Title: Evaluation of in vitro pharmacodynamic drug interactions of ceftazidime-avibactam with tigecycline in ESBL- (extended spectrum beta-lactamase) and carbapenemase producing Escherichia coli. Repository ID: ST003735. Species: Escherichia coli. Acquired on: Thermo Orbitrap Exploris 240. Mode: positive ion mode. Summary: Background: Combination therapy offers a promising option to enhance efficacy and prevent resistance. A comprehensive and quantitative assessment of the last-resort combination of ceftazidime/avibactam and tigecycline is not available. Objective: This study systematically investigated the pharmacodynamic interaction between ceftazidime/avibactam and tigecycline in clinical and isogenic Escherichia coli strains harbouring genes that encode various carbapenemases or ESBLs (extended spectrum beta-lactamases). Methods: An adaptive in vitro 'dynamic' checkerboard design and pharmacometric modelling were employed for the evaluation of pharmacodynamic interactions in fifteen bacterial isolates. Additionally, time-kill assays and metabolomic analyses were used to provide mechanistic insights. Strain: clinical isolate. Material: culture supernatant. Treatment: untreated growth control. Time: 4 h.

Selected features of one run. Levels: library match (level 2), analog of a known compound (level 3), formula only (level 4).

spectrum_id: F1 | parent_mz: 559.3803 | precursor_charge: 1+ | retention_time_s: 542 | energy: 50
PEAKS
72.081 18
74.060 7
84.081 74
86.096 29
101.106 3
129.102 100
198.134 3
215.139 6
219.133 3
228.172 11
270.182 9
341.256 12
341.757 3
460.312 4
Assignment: C26H51N6O7+; most likely C26H50N6O7 as [M+H]+. No structure assigned. Likely class: Carboxylic acids and derivatives.
Peak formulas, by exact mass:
- 72.081 C4H10N+
- 74.060 C3H8NO+
- 84.081 C5H10N+
- 86.096 C5H12N+
- 129.102 C6H13N2O+
- 215.139 C10H19N2O3+

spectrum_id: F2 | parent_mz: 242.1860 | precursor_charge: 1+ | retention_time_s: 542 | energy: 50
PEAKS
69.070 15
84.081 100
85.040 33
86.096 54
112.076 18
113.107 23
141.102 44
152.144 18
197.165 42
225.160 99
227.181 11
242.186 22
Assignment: C12H24N3O2+; most likely C12H23N3O2 as [M+H]+. No structure assigned.
Peak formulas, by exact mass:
- 69.070 C5H9+
- 84.081 C5H10N+
- 85.040 C3H5N2O+
- 86.096 C5H12N+
- 112.076 C6H10NO+
- 113.107 C6H13N2+
- 141.102 C7H13N2O+
- 152.144 C10H18N+
- 197.165 C11H21N2O+
- 225.160 C12H21N2O2+
- 242.186 C12H24N3O2+ precursor
Chance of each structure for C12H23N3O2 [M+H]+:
- 3-(4-aminobutyl)-6-(2-methylpropyl)piperazine-2,5-dione, CC(C)CC1NC(=O)C(CCCCN)NC1=O: 0.34
- 3-(4-aminobutyl)-6-[(2S)-butan-2-yl]piperazine-2,5-dione, CCC(C)C1NC(=O)C(CCCCN)NC1=O (in silico): 0.12
- something else: 0.54

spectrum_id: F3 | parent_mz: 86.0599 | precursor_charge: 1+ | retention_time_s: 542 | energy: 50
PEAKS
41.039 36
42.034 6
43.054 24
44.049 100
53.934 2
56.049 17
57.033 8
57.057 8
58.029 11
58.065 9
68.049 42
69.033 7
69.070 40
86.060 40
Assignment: C4H8NO+; most likely C4H7NO as [M+H]+. No structure assigned.
Peak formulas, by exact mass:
- 41.039 C3H5+
- 42.034 C2H4N+
- 43.054 C3H7+
- 44.049 C2H6N+
- 56.049 C3H6N+
- 57.033 C3H5O+
- 58.029 C2H4NO+
- 58.065 C3H8N+
- 68.049 C4H6N+
- 69.033 C4H5O+
- 86.060 C4H8NO+ precursor
Chance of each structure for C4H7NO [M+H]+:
- pyrrolidin-3-one, O=C1CCNC1: 0.10
- 2-methylazetidin-3-one, CC1NCC1=O: 0.03
- something else: 0.87

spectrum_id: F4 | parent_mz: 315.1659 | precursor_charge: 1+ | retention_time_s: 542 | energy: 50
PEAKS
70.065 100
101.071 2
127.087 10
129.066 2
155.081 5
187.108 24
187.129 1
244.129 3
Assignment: C13H23N4O5+; most likely C13H22N4O5 as [M+H]+. No structure assigned. Likely class: Polypeptides.
Peak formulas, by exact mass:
- 70.065 C4H8N+
- 127.087 C6H11N2O+
- 155.081 C7H11N2O2+
- 187.108 C8H15N2O3+
Chance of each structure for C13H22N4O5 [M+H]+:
- CC(N)C(=O)NCC(=O)N1CCCC1C(=O)NC(C)C(=O)O (in silico): 0.21
- something else: 0.79

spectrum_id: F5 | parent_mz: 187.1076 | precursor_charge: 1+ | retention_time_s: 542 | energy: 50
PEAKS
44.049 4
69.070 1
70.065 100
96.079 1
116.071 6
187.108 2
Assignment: C8H15N2O3+; most likely C8H14N2O3 as [M+H]+. No structure assigned. Likely class: Carboxylic acids and derivatives.
Peak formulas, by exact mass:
- 44.049 C2H6N+
- 70.065 C4H8N+
- 116.071 C5H10NO2+
- 187.108 C8H15N2O3+ precursor
Chance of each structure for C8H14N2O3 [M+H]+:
- Alanyl-proline, CC(N)C(=O)N1CCCC1C(=O)O: 0.47
- something else: 0.53

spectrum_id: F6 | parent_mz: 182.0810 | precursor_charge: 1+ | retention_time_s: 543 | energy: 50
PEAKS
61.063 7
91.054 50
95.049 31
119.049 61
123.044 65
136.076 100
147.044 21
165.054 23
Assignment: C9H11NO3, seen as [M+H]+. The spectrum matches Tyrosine, c1cc(CC(N)C(=O)O)ccc1O (MSI level 2). (Organic acids and derivatives / Carboxylic acids and derivatives).
Peak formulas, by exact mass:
- 91.054 C7H7+
- 95.049 C6H7O+
- 119.049 C8H7O+
- 123.044 C7H7O2+
- 136.076 C8H10NO+
- 147.044 C9H7O2+
- 165.054 C9H9O3+

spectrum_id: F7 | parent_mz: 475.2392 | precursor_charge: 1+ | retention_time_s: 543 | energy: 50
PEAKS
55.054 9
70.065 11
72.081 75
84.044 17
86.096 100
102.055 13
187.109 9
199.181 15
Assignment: The ion is C20H35N4O9+. Likely class: Polypeptides.
Peak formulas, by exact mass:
- 55.054 C4H7+
- 70.065 C4H8N+
- 72.081 C4H10N+
- 84.044 C4H6NO+
- 86.096 C5H12N+
- 102.055 C4H8NO2+
- 199.181 C11H23N2O+

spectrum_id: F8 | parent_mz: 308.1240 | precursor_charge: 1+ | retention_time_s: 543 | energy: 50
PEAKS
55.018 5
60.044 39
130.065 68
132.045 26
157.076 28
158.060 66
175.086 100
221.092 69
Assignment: C14H18N3O5+; most likely C14H17N3O5 as [M+H]+. No structure assigned. Likely class: Carboxylic acids and derivatives.
Peak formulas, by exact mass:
- 55.018 C3H3O+
- 60.044 C2H6NO+
- 130.065 C9H8N+
- 132.045 C8H6NO+
- 157.076 C10H9N2+
- 158.060 C10H8NO+
- 175.086 C10H11N2O+
- 221.092 C11H13N2O3+
Chance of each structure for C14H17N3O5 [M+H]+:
- NC(CO)C(=O)NC(CC1C(=O)Nc2ccccc21)C(=O)O (in silico): 0.12
- NC(CC1C(=O)Nc2ccccc21)C(=O)NC(CO)C(=O)O (in silico): 0.05
- something else: 0.83

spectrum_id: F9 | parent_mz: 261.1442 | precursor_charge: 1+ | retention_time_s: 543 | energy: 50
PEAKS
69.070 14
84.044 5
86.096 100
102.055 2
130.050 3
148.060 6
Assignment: Tentative: Leu-Glu (C11H20N2O5, [M+H]+), CC(C)CC(N)C(=O)NC(CCC(=O)O)C(=O)O, or a close isomer. The isomer Isoleucylglutamate (CCC(C)C(N)C(=O)NC(CCC(=O)O)C(=O)O) fits about as well. Compound class: Carboxylic acids and derivatives.
Peak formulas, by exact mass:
- 69.070 C5H9+
- 84.044 C4H6NO+
- 86.096 C5H12N+
- 102.055 C4H8NO2+
- 130.050 C5H8NO3+
- 148.060 C5H10NO4+

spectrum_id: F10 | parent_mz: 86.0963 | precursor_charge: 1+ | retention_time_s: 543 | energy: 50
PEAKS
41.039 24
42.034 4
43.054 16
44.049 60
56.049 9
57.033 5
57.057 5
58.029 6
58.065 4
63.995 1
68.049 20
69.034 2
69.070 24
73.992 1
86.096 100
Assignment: The ion is C5H12N+.
Peak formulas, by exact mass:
- 41.039 C3H5+
- 42.034 C2H4N+
- 43.054 C3H7+
- 44.049 C2H6N+
- 56.049 C3H6N+
- 58.065 C3H8N+
- 69.070 C5H9+
- 86.096 C5H12N+ precursor

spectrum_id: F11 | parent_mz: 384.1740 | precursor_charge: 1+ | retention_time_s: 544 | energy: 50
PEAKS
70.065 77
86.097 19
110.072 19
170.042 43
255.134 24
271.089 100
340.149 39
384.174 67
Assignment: C15H27N3NaO7+; most likely C15H27N3O7 as [M+Na]+. No structure assigned.
Peak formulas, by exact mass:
- 70.065 C4H8N+
- 86.097 C5H12N+
- 110.072 C5H8N3+
- 170.042 C5H9NNaO4+
- 255.134 C12H19N2O4+
- 271.089 C9H16N2NaO6+
- 384.174 C15H27N3NaO7+ precursor

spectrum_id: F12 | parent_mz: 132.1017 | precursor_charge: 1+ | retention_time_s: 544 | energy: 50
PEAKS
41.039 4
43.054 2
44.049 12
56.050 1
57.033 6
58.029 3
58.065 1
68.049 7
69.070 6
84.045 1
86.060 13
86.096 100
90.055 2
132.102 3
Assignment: C6H13NO2, [M+H]+: Leucine or an isomer (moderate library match). CC(C)CC(N)C(=O)O Alternative with the same formula: Norleucine (CCCCC(N)C(=O)O). Class: Carboxylic acids and derivatives.
Peak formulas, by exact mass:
- 41.039 C3H5+
- 43.054 C3H7+
- 44.049 C2H6N+
- 69.070 C5H9+
- 86.096 C5H12N+
- 132.102 C6H14NO2+ precursor

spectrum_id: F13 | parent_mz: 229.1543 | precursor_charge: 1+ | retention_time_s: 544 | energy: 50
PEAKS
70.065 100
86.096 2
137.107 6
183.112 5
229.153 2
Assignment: The ion is C11H21N2O3+. Likely class: Carboxylic acids and derivatives. May be an in-source fragment.
Peak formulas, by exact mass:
- 70.065 C4H8N+
- 137.107 C8H13N2+
- 183.112 C9H15N2O2+
- 229.153 C11H21N2O3+ precursor

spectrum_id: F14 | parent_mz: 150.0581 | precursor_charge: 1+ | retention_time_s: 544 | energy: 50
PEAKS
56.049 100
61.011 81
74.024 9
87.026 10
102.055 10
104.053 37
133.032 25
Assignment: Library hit: Methionine; C5H11NO2S; [M+H]+; CSCCC(N)C(=O)O. A positional isomer or stereoisomer could give the same spectrum. Compound class: Carboxylic acids and derivatives.
Peak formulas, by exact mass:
- 56.049 C3H6N+
- 61.011 C2H5S+
- 74.024 C2H4NO2+
- 87.026 C4H7S+
- 102.055 C4H8NO2+
- 104.053 C4H10NS+
- 133.032 C5H9O2S+

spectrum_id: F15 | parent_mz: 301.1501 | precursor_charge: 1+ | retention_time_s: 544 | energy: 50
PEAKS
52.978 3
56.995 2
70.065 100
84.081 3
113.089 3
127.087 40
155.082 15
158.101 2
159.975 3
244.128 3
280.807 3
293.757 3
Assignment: C12H21N4O5+; most likely C12H20N4O5 as [M+H]+. No structure assigned. Likely class: Polypeptides.
Peak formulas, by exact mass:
- 70.065 C4H8N+
- 127.087 C6H11N2O+
- 155.082 C7H11N2O2+
Chance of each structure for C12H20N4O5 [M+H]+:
- CC(NC(=O)C1CCCN1C(=O)CN)C(=O)NCC(=O)O (in silico): 0.14
- something else: 0.86

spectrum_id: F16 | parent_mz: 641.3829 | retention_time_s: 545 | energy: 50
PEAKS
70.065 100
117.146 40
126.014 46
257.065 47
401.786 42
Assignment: Unassigned.

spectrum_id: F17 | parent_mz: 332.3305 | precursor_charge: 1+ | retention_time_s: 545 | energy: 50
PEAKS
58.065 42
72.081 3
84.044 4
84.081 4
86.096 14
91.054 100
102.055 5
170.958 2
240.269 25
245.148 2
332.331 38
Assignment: The ion is C23H42N+. Likely class: Benzene and substituted derivatives.
Peak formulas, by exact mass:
- 58.065 C3H8N+
- 84.081 C5H10N+
- 86.096 C5H12N+
- 91.054 C7H7+
- 240.269 C16H34N+
- 332.331 C23H42N+ precursor

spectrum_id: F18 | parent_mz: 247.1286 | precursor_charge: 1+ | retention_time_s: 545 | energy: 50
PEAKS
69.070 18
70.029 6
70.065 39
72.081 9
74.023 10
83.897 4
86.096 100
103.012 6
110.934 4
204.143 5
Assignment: The ion is C10H19N2O5+. Likely class: Carboxylic acids and derivatives. May be an in-source fragment.
Peak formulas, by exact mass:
- 69.070 C5H9+
- 70.029 C3H4NO+
- 70.065 C4H8N+
- 72.081 C4H10N+
- 74.023 C2H4NO2+
- 86.096 C5H12N+

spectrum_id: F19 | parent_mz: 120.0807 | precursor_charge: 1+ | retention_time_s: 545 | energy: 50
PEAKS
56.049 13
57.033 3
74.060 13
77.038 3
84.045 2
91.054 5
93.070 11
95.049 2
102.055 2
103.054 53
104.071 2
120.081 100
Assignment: The ion is C8H10N+. May be an in-source fragment.
Peak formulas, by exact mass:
- 56.049 C3H6N+
- 77.038 C6H5+
- 91.054 C7H7+
- 93.070 C7H9+
- 103.054 C8H7+
- 120.081 C8H10N+ precursor

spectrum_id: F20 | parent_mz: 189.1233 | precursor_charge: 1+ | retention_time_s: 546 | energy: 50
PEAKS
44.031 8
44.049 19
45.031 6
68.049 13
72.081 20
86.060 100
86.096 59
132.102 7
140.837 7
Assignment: C8H17N2O3+; most likely C8H16N2O3 as [M+H]+. No structure assigned. Likely class: Carboxylic acids and derivatives.
Peak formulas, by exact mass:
- 44.049 C2H6N+
- 68.049 C4H6N+
- 72.081 C4H10N+
- 86.060 C4H8NO+
- 86.096 C5H12N+
- 132.102 C6H14NO2+

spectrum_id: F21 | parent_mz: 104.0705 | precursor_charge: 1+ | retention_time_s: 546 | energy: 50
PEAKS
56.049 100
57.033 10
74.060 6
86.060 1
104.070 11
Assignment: The ion is C4H10NO2+.
Peak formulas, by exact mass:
- 56.049 C3H6N+
- 57.033 C3H5O+
- 74.060 C3H8NO+
- 104.070 C4H10NO2+ precursor

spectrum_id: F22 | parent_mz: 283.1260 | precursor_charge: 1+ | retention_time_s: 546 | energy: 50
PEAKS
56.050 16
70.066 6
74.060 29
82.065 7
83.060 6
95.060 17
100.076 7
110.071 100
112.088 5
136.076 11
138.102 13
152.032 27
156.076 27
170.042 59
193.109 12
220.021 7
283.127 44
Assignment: C11H20N2NaO5+; most likely C11H20N2O5 as [M+Na]+. No structure assigned. Likely class: Carboxylic acids and derivatives.
Peak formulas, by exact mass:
- 56.050 C3H6N+
- 70.066 C4H8N+
- 74.060 C3H8NO+
- 82.065 C5H8N+
- 83.060 C4H7N2+
- 95.060 C5H7N2+
- 100.076 C5H10NO+
- 136.076 C8H10NO+
- 152.032 C5H7NNaO3+
- 170.042 C5H9NNaO4+
- 193.109 C11H15NO2+•
- 283.127 C11H20N2NaO5+ precursor

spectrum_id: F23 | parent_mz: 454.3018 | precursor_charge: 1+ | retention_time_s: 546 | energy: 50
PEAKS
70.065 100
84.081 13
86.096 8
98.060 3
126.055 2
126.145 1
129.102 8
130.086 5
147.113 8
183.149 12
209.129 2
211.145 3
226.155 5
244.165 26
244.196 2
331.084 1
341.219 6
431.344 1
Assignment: C22H40N5O5+; most likely C22H39N5O5 as [M+H]+. No structure assigned. Likely class: Polypeptides.
Peak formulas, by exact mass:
- 70.065 C4H8N+
- 84.081 C5H10N+
- 86.096 C5H12N+
- 129.102 C6H13N2O+
- 130.086 C6H12NO2+
- 147.113 C6H15N2O2+
- 183.149 C10H19N2O+
- 226.155 C11H20N3O2+
- 244.165 C11H22N3O3+
Chance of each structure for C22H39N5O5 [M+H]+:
- CCC(C)C(N)C(=O)N1CCCC1C(=O)N1CCCC1C(=O)NC(CCCCN)C(=O)O (in silico): 0.20
- something else: 0.80

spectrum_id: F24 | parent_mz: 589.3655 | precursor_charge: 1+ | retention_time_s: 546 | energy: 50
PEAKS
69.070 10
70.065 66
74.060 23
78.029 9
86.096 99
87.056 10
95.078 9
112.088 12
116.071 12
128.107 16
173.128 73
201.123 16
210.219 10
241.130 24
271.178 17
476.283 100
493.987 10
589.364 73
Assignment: C25H49N8O8+; most likely C25H48N8O8 as [M+H]+. No structure assigned. Likely class: Carboxylic acids and derivatives.
Peak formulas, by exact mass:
- 69.070 C5H9+
- 70.065 C4H8N+
- 74.060 C3H8NO+
- 86.096 C5H12N+
- 87.056 C3H7N2O+
- 112.088 C5H10N3+
- 116.071 C5H10NO2+
- 128.107 C7H14NO+
- 173.128 C8H17N2O2+
- 201.123 C9H17N2O3+
- 241.130 C10H17N4O3+
- 589.364 C25H49N8O8+ precursor

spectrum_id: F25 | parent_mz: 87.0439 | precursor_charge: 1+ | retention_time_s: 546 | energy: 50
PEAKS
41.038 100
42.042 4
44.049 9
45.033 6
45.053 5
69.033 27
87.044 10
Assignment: The ion is C4H7O2+. May be an in-source fragment.
Peak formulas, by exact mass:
- 41.038 C3H5+
- 45.033 C2H5O+
- 69.033 C4H5O+
- 87.044 C4H7O2+ precursor

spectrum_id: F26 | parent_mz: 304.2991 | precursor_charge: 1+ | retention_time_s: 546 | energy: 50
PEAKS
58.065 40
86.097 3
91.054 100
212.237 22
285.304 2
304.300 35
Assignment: Benzododecinium, CCCCCCCCCCCC[N+](C)(C)Cc1ccccc1 or a close isomer (C21H38N, [M]+). Likely class: Benzene and substituted derivatives.
Peak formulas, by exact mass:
- 58.065 C3H8N+
- 91.054 C7H7+
- 212.237 C14H30N+
- 304.300 C21H38N+ precursor
Chance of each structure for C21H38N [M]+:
- Benzododecinium, CCCCCCCCCCCC[N+](C)(C)Cc1ccccc1: 0.97
- something else: 0.03

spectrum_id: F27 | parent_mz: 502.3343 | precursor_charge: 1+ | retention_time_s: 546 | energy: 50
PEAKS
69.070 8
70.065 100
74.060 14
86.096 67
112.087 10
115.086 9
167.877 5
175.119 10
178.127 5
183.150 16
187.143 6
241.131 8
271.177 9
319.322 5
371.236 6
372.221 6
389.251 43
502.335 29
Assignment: C22H44N7O6+; most likely C22H43N7O6 as [M+H]+. No structure assigned.
Peak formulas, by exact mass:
- 69.070 C5H9+
- 70.065 C4H8N+
- 74.060 C3H8NO+
- 86.096 C5H12N+
- 112.087 C5H10N3+
- 115.086 C5H11N2O+
- 175.119 C6H15N4O2+
- 183.150 C10H19N2O+
- 187.143 C9H19N2O2+
- 271.177 C12H23N4O3+
- 502.335 C22H44N7O6+ precursor

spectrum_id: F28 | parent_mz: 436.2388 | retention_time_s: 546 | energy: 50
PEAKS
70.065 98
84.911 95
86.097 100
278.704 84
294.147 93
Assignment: Unknown.

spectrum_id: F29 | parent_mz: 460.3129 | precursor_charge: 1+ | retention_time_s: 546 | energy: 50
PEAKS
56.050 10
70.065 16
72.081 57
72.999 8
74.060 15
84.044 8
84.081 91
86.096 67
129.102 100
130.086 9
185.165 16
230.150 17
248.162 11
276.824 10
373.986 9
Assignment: C21H42N5O6+; most likely C21H41N5O6 as [M+H]+. No structure assigned. Likely class: Polypeptides.
Peak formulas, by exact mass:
- 56.050 C3H6N+
- 70.065 C4H8N+
- 72.081 C4H10N+
- 74.060 C3H8NO+
- 84.044 C4H6NO+
- 84.081 C5H10N+
- 86.096 C5H12N+
- 129.102 C6H13N2O+
- 130.086 C6H12NO2+
- 185.165 C10H21N2O+
- 230.150 C10H20N3O3+
Chance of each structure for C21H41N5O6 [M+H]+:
- CCC(C)C(NC(=O)C(N)C(C)C)C(=O)NC(C(=O)NC(CCCCN)C(=O)O)C(C)O (in silico): 0.14
- something else: 0.86
